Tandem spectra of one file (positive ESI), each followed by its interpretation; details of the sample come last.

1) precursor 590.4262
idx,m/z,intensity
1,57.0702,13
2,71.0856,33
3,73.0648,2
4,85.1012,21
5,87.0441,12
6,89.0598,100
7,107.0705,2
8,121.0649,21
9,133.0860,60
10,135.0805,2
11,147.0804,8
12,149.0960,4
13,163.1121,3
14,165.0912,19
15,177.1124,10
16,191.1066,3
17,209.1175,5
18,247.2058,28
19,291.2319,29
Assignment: C31H60NO9+; most likely C31H56O9 as [M+NH4]+. No structure assigned. Class: Phenol ethers. Confidence 0.98. Observed at 637 s.
Candidates for C31H56O9 [M+NH4]+, with the chance of each: CCCCCCCCCc1ccc(OCCOCCOCCOCCOCCOCCOCCOCCO)cc1, p=42%; CCCCCCC(C)(C)c1ccc(OCCOCCOCCOCCOCCOCCOCCOCCO)cc1, p=7%; CCC(C)CCC(CC)c1ccc(OCCOCCOCCOCCOCCOCCOCCOCCO)cc1, p=3%; none of these, p=48%
Peaks: 57.0702: C4H9+; 71.0856: C5H11+; 85.1012: C6H13+; 87.0441: C4H7O2+; 121.0649: C8H9O+; 147.0804: C10H11O+; 149.0960: C10H13O+; 165.0912: C10H13O2+; 209.1175: C12H17O3+; 247.2058: C17H27O+; 291.2319: C19H31O2+

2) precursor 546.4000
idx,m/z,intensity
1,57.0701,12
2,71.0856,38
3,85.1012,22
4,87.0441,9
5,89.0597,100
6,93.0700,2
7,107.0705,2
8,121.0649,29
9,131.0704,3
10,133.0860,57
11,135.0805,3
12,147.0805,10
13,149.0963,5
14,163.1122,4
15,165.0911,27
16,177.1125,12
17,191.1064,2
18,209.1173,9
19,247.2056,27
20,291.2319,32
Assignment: C29H56NO8+; most likely C29H52O8 as [M+NH4]+. No structure assigned. Class: Phenol ethers. Confidence 0.98. Observed at 636 s.
Candidates for C29H52O8 [M+NH4]+, with the chance of each: CCCCCCCCCc1ccc(OCCOCCOCCOCCOCCOCCOCCO)cc1, p=49%; CCCCCCC(C)(C)c1ccc(OCCOCCOCCOCCOCCOCCOCCO)cc1, p=6%; CCC(C)CCC(CC)c1ccc(OCCOCCOCCOCCOCCOCCOCCO)cc1, p=5%; CC(C)CCCCCCc1ccc(OCCOCCOCCOCCOCCOCCOCCO)cc1, p=3%; none of these, p=37%
Peaks: 57.0701: C4H9+; 71.0856: C5H11+; 85.1012: C6H13+; 87.0441: C4H7O2+; 121.0649: C8H9O+; 147.0805: C10H11O+; 149.0963: C10H13O+; 165.0911: C10H13O2+; 209.1173: C12H17O3+; 247.2056: C17H27O+; 291.2319: C19H31O2+

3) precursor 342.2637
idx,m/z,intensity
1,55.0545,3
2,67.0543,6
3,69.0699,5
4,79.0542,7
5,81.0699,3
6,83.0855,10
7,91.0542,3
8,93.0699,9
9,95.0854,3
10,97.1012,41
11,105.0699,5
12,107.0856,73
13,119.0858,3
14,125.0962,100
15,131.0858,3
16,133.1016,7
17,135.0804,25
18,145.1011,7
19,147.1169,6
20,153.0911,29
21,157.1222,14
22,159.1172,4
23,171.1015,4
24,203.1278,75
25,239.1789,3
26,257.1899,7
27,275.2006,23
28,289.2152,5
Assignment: The ion is C19H36NO4+. Confidence 0.98. Observed at 633 s.
Peaks: 67.0543: C5H7+; 69.0699: C5H9+; 79.0542: C6H7+; 83.0855: C6H11+; 93.0699: C7H9+; 97.1012: C7H13+; 105.0699: C8H9+; 107.0856: C8H11+; 125.0962: C8H13O+; 133.1016: C10H13+; 135.0804: C9H11O+; 145.1011: C11H13+ (loss of C8H23NO4); 147.1169: C11H15+ (loss of C8H21NO4); 153.0911: C9H13O2+ (loss of C10H23NO2); 157.1222: C9H17O2+ (loss of C10H19NO2); 159.1172: C12H15+ (loss of C7H21NO4); 203.1278: C10H19O4+ (loss of C9H17N); 257.1899: C18H25O+ (loss of CH11NO3); 275.2006: C18H27O2+ (loss of CH9NO2)

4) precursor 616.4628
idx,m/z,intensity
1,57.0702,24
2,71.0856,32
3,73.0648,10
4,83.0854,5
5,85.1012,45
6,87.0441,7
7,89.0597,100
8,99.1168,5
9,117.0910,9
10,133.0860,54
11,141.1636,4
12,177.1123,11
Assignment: C30H66NO11+; most likely C30H62O11 as [M+NH4]+. No structure assigned. Class: Organooxygen compounds. Confidence 0.99. Observed at 639 s.
Candidates for C30H62O11 [M+NH4]+, with the chance of each: CCCCCCCCCCOCCOCCOCCOCCOCCOCCOCCOCCOCCOCCO, p=46%; none of these, p=54%
Peaks: 57.0702: C4H9+; 71.0856: C5H11+; 73.0648: C4H9O+; 83.0854: C6H11+; 85.1012: C6H13+; 87.0441: C4H7O2+; 89.0597: C4H9O2+; 99.1168: C7H15+; 117.0910: C6H13O2+; 133.0860: C6H13O3+; 141.1636: C10H21+; 177.1123: C8H17O4+

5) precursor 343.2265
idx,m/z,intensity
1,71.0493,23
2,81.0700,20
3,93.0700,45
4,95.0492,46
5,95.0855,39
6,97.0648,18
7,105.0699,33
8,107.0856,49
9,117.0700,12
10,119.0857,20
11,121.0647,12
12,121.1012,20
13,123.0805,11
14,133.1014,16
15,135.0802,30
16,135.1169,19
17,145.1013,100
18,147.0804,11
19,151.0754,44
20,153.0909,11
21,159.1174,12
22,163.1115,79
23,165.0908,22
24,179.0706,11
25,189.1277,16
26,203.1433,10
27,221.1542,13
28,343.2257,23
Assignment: The ion is C22H31O3+. Confidence 1.00. Observed at 636 s.
Peaks: 71.0493: C4H7O+; 81.0700: C6H9+; 93.0700: C7H9+; 95.0492: C6H7O+; 95.0855: C7H11+; 97.0648: C6H9O+; 105.0699: C8H9+; 107.0856: C8H11+; 117.0700: C9H9+; 119.0857: C9H11+; 121.0647: C8H9O+; 121.1012: C9H13+; 123.0805: C8H11O+; 133.1014: C10H13+; 135.0802: C9H11O+; 135.1169: C10H15+; 145.1013: C11H13+ (loss of C11H18O3); 147.0804: C10H11O+ (loss of C12H20O2); 151.0754: C9H11O2+ (loss of C13H20O); 153.0909: C9H13O2+ (loss of C13H18O); 159.1174: C12H15+ (loss of C10H16O3); 163.1115: C11H15O+ (loss of C11H16O2); 165.0908: C10H13O2+ (loss of C12H18O); 179.0706: C10H11O3+ (loss of C12H20); 189.1277: C13H17O+ (loss of C9H14O2); 203.1433: C14H19O+ (loss of C8H12O2); 221.1542: C14H21O2+ (loss of C8H10O); 343.2257: precursor

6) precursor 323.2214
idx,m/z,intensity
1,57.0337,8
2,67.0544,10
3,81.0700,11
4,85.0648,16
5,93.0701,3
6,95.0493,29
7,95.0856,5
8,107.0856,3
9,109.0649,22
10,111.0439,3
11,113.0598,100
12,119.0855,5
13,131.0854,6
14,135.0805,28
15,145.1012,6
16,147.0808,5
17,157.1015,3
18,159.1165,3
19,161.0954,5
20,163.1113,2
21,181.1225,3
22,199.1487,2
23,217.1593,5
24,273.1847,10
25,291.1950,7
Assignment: The ion is C19H31O4+. Confidence 0.99. Observed at 632 s.
Peaks: 57.0337: C3H5O+; 67.0544: C5H7+; 81.0700: C6H9+; 85.0648: C5H9O+; 95.0493: C6H7O+; 95.0856: C7H11+; 109.0649: C7H9O+; 113.0598: C6H9O2+; 119.0855: C9H11+; 131.0854: C10H11+ (loss of C9H20O4); 135.0805: C9H11O+ (loss of C10H20O3); 145.1012: C11H13+ (loss of C8H18O4); 147.0808: C10H11O+ (loss of C9H20O3); 161.0954: C11H13O+ (loss of C8H18O3); 217.1593: C15H21O+ (loss of C4H10O3); 273.1847: C18H25O2+ (loss of CH6O2); 291.1950: C18H27O3+ (loss of CH4O)

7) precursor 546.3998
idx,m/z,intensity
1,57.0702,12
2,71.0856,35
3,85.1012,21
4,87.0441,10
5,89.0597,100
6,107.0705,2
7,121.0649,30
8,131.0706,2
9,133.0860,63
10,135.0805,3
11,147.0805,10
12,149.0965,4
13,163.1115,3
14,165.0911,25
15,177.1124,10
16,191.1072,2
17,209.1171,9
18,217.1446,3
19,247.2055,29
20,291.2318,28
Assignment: C29H56NO8+; most likely C29H52O8 as [M+NH4]+. No structure assigned. Class: Phenol ethers. Confidence 0.98. Observed at 639 s.
Candidates for C29H52O8 [M+NH4]+, with the chance of each: CCCCCCCCCc1ccc(OCCOCCOCCOCCOCCOCCOCCO)cc1, p=49%; CCCCCCC(C)(C)c1ccc(OCCOCCOCCOCCOCCOCCOCCO)cc1, p=6%; CCC(C)CCC(CC)c1ccc(OCCOCCOCCOCCOCCOCCOCCO)cc1, p=5%; CC(C)CCCCCCc1ccc(OCCOCCOCCOCCOCCOCCOCCO)cc1, p=3%; none of these, p=37%
Peaks: 57.0702: C4H9+; 71.0856: C5H11+; 85.1012: C6H13+; 87.0441: C4H7O2+; 121.0649: C8H9O+; 147.0805: C10H11O+; 149.0965: C10H13O+; 165.0911: C10H13O2+; 209.1171: C12H17O3+; 247.2055: C17H27O+; 291.2318: C19H31O2+

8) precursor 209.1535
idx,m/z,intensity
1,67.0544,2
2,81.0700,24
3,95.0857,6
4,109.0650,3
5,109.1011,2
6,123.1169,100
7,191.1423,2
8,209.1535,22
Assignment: The ion is C13H21O2+. Confidence 0.99. Observed at 637 s.
Peaks: 81.0700: C6H9+ (loss of C7H12O2); 95.0857: C7H11+ (loss of C6H10O2); 123.1169: C9H15+ (loss of C4H6O2); 209.1535: precursor

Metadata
Organism or sample type: Arabidopsis thaliana
Acquired on: Q Exactive
Study design: Kava (Piper methysticum) styrylpyrone synthases SPS1 and SPS2 and chalcone synthase CHS were expressed in the Arabidopsis thaliana tt4-2 mutant background. Metabolite profiles of independent transgenic lines are compared with the tt4-2 mutant and wild-type Columbia.
Run details: genotype: tt4-2 mutant expressing kava CHS
Dataset: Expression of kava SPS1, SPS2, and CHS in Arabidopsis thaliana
